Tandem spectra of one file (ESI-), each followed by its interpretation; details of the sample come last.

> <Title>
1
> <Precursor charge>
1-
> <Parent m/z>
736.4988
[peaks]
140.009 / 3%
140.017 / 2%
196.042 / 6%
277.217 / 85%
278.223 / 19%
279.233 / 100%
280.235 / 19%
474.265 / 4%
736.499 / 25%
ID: Ion C41H71NO8P-, likely [M-H]- of C41H72NO8P; structure open. Class: Glycerophospholipids. Confidence 0.98. It comes off at 230 s. CE 20.
Assigned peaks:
736.499 = C41H71NO8P- precursor
474.265 = C23H41NO7P-
279.233 = C18H31O2-
277.217 = C18H29O2-

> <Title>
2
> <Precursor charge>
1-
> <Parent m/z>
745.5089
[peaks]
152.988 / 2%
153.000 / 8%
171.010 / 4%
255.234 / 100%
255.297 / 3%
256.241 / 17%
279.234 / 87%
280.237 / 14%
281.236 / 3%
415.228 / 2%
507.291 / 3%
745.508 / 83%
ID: Ion C40H74O10P-, likely [M-H]- of C40H75O10P; structure open. Class: Glycerophospholipids. Confidence 1.00. It comes off at 231 s. CE 20.
Assigned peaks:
745.508 = C40H74O10P- precursor
279.234 = C18H31O2-
255.234 = C16H31O2-

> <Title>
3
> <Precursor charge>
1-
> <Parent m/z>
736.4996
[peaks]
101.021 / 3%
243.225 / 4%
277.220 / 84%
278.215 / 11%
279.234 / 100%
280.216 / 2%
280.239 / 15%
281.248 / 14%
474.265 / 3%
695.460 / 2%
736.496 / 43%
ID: Lipid: PE 18:2_18:3 (C41H72NO8P, [M-H]-). It comes off at 231 s. CE 20.
Assigned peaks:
736.496 = C41H71NO8P- precursor
281.248 = C18H33O2-
279.234 = C18H31O2-
278.215 = C17H28NO2-
277.220 = C18H29O2-

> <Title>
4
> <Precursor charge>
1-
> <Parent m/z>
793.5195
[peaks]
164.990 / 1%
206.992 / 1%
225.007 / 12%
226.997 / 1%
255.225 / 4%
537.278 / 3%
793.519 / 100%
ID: sulfoquinovosyldiacylglycerol; SQDG 32:0; C41H78O12S; [M-H]-. It comes off at 231 s. CE 20.
Assigned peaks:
793.519 = C41H77O12S- precursor
537.278 = C25H45O10S-

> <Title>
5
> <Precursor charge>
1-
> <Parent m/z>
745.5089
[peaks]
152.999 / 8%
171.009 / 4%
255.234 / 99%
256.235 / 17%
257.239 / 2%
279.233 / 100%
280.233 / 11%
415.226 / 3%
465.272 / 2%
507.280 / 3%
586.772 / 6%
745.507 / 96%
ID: Ion C40H74O10P-, likely [M-H]- of C40H75O10P; structure open. Class: Glycerophospholipids. Confidence 0.97. It comes off at 232 s. CE 20.
Assigned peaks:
745.507 = C40H74O10P- precursor
279.233 = C18H31O2-
255.234 = C16H31O2-

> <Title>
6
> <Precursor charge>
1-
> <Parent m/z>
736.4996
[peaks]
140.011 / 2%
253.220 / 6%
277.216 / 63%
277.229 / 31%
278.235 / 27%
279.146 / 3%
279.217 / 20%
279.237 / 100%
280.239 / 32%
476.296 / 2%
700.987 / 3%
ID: Lipid: PE 18:2_18:3 (C41H72NO8P, [M-H]-). It comes off at 232 s. CE 20.
Assigned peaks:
279.217 = C14H31O5-
278.235 = C14H32NO4-
277.216 = C18H29O2-

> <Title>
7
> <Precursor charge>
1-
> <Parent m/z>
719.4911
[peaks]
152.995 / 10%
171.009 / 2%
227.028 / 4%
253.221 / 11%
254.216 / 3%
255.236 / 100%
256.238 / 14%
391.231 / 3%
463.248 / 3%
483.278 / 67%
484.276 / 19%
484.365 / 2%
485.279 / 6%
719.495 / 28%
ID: Ion C38H72O10P-, likely [M-H]- of C38H73O10P; structure open. Class: Glycerophospholipids. Confidence 0.99. It comes off at 234 s. CE 20.
Assigned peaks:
719.495 = C38H72O10P- precursor
483.278 = C22H44O9P-
255.236 = C16H31O2-
152.995 = C3H6O5P-

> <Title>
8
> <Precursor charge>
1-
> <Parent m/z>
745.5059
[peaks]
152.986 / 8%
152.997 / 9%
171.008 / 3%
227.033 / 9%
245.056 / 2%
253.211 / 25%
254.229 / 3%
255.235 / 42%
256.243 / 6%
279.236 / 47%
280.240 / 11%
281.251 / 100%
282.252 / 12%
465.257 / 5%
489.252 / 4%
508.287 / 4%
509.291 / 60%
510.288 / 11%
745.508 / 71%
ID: Level 3: PG 16:0_18:2 | C40H75O10P | [M-H]-. It comes off at 234 s. CE 20.
Assigned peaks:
745.508 = C40H74O10P- precursor
509.291 = C24H46O9P-
281.251 = C18H33O2-
279.236 = C18H31O2-
255.235 = C16H31O2-
227.033 = C6H12O7P-
152.997 = C3H6O5P-

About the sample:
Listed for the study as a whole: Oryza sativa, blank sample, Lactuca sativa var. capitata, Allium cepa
Mass spectrometer: Waters Xevo G2 Q-Tof
Run details: growth med: soil (promix and vermiculite); tissue: leaf, stem; organism: Stevia rebaudiana
Project: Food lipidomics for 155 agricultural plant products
